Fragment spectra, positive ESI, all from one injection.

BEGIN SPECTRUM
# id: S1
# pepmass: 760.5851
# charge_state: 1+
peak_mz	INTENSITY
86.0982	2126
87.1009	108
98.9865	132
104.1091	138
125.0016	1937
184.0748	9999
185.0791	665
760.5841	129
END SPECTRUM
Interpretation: Main product ions: 125.0016 C2H6O4P+, 86.0982 C5H12N+. [M+H]+ of PC 34:1, C42H82NO8P (rule-based lipid annotation). Elutes at 346 s.

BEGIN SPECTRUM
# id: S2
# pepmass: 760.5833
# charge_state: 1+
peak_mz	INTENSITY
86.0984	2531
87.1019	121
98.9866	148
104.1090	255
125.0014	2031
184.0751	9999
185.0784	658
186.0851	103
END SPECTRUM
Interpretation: Peaks explained: 125.0014 C2H6O4P+, 86.0984 C5H12N+. PC 34:1, C42H82NO8P, [M+H]+; phosphatidylcholine by its class-specific fragments. Sum composition; the individual chains are not resolved. Elutes at 353 s.

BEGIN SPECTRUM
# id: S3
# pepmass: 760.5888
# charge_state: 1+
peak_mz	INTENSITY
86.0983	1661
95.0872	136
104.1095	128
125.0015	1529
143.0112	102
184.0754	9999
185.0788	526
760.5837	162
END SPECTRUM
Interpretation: Assigned ions: 125.0015 C2H6O4P+, 86.0983 C5H12N+. Fragments are those of a phosphatidylcholine. Mass fits PC 34:1, C42H82NO8P, as [M+H]+. Only the total of carbons and double bonds is known. Elutes at 362 s.

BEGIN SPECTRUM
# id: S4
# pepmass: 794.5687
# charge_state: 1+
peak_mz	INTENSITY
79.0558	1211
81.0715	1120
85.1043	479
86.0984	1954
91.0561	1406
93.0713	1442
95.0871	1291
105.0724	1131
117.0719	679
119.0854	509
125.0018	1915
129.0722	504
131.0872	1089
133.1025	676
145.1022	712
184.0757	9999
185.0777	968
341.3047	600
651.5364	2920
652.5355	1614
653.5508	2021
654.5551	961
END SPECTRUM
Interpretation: The ion is C45H81NO8P+. Likely class: Glycerophospholipids. Confidence 0.97. Elutes at 363 s.

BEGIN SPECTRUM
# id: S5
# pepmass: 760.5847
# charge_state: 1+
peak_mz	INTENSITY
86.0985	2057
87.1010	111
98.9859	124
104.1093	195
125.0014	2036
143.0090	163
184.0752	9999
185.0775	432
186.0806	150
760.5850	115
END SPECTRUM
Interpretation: Lipid: PC 34:1 (C42H82NO8P, [M+H]+). Only the total of carbons and double bonds is known. Elutes at 364 s.

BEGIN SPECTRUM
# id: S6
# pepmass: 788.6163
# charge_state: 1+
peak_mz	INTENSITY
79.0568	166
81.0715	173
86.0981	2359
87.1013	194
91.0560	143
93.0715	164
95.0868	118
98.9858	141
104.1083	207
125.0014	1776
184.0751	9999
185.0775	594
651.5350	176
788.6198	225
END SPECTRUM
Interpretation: Main product ions: 125.0014 C2H6O4P+, 86.0981 C5H12N+. Fragments are those of a phosphatidylcholine. Mass fits PC 36:1, C44H86NO8P, as [M+H]+. Sum composition; the individual chains are not resolved. Elutes at 369 s.

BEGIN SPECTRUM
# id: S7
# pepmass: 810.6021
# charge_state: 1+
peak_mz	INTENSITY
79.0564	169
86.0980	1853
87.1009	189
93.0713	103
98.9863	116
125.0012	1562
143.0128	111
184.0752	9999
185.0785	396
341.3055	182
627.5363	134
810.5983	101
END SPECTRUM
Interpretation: Peaks explained: 125.0012 C2H6O4P+, 86.0980 C5H12N+. Level 3: PC 38:4 | C46H84NO8P | [M+H]+. Elutes at 374 s.

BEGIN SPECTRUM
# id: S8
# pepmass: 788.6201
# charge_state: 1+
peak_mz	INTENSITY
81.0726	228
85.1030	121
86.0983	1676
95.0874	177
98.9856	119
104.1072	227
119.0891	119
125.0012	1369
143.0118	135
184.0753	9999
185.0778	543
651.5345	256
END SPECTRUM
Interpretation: Fragments: 125.0012 C2H6O4P+, 86.0983 C5H12N+. Lipid: PC 36:1 (C44H86NO8P, [M+H]+). Elutes at 388 s.

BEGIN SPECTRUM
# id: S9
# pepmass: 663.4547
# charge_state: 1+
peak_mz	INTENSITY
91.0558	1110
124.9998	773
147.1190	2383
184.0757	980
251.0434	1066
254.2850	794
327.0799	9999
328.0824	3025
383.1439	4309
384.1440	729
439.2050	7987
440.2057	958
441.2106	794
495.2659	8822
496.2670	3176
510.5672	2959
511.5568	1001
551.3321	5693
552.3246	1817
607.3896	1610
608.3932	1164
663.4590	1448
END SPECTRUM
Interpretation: Main product ions: 495.2659 C30H40O4P+, 439.2050 C26H32O4P+. Formula C42H63O4P, ion [M+H]+. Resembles Tris(2,4-di-tert-butylphenyl)phosphate (CC(C)(C)c1ccc(OP(=O)(Oc2ccc(C(C)(C)C)cc2C(C)(C)C)Oc2ccc(C(C)(C)C)cc2C(C)(C)C)c(C(C)(C)C)c1) but not peak for peak; possibly an isomer. Class: Organic acids and derivatives > Organic phosphoric acids and derivatives. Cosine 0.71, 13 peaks. Elutes at 421 s.

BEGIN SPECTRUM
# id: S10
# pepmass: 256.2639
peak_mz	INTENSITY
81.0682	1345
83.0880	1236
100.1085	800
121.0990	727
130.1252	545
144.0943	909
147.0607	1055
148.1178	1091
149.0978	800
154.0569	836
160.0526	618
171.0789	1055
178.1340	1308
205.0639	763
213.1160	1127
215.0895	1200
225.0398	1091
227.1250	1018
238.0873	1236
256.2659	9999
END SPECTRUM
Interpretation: Unassigned. Elutes at 456 s.

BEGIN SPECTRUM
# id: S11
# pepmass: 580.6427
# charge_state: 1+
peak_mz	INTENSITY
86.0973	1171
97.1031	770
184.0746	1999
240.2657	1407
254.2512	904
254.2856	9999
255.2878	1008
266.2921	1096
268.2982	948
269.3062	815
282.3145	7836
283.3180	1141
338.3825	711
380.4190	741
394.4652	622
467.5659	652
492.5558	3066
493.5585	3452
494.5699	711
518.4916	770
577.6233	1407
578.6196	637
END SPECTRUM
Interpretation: Fragments: 492.5558 C34H70N+, 282.3145 C19H40N+, 268.2982 C18H38N+, 254.2856 C17H36N+, 97.1031 C7H13+, 86.0973 C5H12N+. The ion is C39H82NO+. Likely class: Organonitrogen compounds. Confidence 1.00. Elutes at 457 s.

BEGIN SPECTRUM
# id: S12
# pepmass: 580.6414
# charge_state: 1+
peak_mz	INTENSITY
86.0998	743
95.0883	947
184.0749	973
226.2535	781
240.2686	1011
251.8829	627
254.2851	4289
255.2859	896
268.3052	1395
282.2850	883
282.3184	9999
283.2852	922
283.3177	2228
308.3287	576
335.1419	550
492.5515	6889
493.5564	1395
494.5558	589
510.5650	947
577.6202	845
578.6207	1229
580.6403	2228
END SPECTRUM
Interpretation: Main product ions: 492.5515 C34H70N+, 282.3184 C19H40N+, 254.2851 C17H36N+. The ion is C39H82NO+. Confidence 1.00. Elutes at 469 s.

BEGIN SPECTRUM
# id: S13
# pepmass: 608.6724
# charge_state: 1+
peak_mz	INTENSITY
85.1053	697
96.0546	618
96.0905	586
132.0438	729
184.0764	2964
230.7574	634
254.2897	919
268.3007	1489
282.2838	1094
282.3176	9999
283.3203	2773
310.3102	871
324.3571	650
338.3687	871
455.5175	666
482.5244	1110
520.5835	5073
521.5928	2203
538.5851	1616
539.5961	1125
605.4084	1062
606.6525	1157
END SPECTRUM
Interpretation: Peaks explained: 520.5835 C36H74N+, 482.5244 C32H68NO+, 282.3176 C19H40N+, 268.3007 C18H38N+. The ion is C41H86NO+. Confidence 0.97. Elutes at 484 s.

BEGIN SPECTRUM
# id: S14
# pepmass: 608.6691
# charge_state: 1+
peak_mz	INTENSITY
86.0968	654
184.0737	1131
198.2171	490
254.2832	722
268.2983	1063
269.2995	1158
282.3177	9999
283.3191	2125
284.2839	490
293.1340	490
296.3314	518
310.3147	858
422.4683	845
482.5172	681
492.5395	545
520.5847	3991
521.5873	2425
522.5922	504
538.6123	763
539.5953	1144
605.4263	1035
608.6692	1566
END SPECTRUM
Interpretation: Main product ions: 520.5847 C36H74N+, 422.4683 C29H60N+, 282.3177 C19H40N+, 268.2983 C18H38N+, 254.2832 C17H36N+, 86.0968 C5H12N+. The ion is C41H86NO+. Confidence 0.97. Elutes at 501 s.

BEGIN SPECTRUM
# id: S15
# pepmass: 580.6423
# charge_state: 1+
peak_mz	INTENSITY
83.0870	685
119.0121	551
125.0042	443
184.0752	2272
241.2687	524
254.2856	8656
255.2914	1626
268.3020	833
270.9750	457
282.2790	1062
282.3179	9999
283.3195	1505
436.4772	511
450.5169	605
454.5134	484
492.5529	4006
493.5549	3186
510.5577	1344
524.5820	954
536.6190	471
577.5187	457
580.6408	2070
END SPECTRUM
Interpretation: Peaks explained: 510.5577 C34H72NO+, 492.5529 C34H70N+, 282.3179 C19H40N+, 254.2856 C17H36N+. The ion is C39H82NO+. Confidence 1.00. Elutes at 503 s.

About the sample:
Instrument: maXis
Run type: blank
Study: Heart sections from Trypanosoma cruzi-infected mice
Repository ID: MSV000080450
